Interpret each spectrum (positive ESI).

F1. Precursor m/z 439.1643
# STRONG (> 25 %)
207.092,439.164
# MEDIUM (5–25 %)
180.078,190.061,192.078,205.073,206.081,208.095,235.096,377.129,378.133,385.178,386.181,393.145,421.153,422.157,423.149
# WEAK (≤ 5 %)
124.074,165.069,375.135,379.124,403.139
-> Composition C22H24ClN6O2+; not identified further. Likely class: Azoles. Confidence 0.93. Elutes at 3.6 min.
Peaks: 180.078 C7H15ClNO2+; 190.061 C9H8N3O2+; 192.078 C8H15ClNO2+; 205.073 C8H14ClN2O2+; 207.092 C14H11N2+; 235.096 C14H11N4+; 385.178 C22H21N6O+ loss of H3ClO; 421.153 C22H22ClN6O+ loss of H2O; 439.164 precursor

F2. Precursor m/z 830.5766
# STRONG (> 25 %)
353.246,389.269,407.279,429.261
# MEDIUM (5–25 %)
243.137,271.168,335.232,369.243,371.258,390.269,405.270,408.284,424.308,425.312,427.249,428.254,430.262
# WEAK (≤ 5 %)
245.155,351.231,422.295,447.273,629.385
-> Composition C48H80NO10+; not identified further. Another ion of the same compound would help confirm this. Confidence 0.94. Elutes at 4.5 min.
Peaks: 243.137 C16H19O2+; 271.168 C18H23O2+; 351.231 C24H31O2+; 353.246 C24H33O2+; 371.258 C24H35O3+; 389.269 C24H37O4+; 407.279 C24H39O5+; 429.261 C26H37O5+; 447.273 C26H39O6+

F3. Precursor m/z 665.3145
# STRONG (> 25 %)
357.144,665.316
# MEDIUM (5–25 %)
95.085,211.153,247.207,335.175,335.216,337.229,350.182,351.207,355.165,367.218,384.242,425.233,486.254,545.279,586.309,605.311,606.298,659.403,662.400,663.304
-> Best formula C37H41FN8OS as [M+H]+; not identified further. Elutes at 5.6 min.
Peaks: 95.085 C7H11+; 211.153 C8H17N7+•; 335.216 C24H28F+; 350.182 C19H27FN2OS+•; 357.144 C20H17N6O+; 384.242 C26H30N3+; 425.233 C27H29N4O+; 605.311 C35H38FN8O+ loss of C2H4S; 606.298 C35H40N7OS+ loss of C2H2FN; 665.316 precursor

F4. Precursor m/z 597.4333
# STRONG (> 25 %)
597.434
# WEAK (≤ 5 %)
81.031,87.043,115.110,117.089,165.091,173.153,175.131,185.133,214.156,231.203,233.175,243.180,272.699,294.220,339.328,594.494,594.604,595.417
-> Composition C32H62NaO8+; not identified further. Another ion of the same compound would help confirm this. Confidence 0.92. Elutes at 8.8 min.
Peaks: 81.031 C3H6NaO+; 87.043 C4H7O2+; 165.091 C10H13O2+; 173.153 C10H21O2+; 185.133 C14H17+; 597.434 precursor

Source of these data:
Source: Homo sapiens
MS platform: maXis
Study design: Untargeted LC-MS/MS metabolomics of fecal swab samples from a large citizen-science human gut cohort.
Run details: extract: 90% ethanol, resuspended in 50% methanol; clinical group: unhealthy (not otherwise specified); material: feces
Title: AmericanGut3K dataset
